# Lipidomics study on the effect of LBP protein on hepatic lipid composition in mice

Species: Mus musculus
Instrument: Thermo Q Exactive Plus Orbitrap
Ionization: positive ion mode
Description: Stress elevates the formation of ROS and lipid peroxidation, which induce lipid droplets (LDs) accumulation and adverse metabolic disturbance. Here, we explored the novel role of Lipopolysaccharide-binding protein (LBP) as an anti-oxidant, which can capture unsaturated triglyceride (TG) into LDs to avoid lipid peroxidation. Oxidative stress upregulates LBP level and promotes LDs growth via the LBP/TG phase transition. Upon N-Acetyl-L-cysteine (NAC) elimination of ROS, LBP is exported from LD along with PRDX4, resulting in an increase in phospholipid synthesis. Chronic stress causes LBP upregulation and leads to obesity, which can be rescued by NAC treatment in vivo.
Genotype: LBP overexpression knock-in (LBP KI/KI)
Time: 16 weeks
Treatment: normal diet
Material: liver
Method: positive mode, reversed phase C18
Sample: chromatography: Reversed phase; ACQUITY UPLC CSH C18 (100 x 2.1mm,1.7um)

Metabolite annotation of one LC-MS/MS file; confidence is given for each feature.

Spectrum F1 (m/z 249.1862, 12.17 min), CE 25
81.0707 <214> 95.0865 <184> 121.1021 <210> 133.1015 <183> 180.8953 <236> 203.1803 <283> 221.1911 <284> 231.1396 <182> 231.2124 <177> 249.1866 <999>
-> Main product ions: 221.1911 C15H25O+, 203.1803 C15H23+, 121.1021 C9H13+, 81.0707 C6H9+. The ion is C16H25O2+. (p = 0.99)

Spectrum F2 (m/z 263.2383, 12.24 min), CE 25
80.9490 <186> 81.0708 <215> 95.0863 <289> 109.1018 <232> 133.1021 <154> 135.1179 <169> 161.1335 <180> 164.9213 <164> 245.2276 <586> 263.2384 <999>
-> Fragment formulas: 245.2276 C18H29+, 109.1018 C8H13+, 95.0863 C7H11+. The ion is C18H31O+. Likely class: Fatty Acyls. (p = 1.00)

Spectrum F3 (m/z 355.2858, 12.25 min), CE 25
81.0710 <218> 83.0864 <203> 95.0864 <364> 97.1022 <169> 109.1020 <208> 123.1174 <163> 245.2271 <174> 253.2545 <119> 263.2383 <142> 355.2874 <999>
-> Fragments: 123.1174 C9H15+, 109.1020 C8H13+, 97.1022 C7H13+, 95.0864 C7H11+, 83.0864 C6H11+, 81.0710 C6H9+. The ion is C21H39O4+. Possibly formed in the source. (p = 1.00)
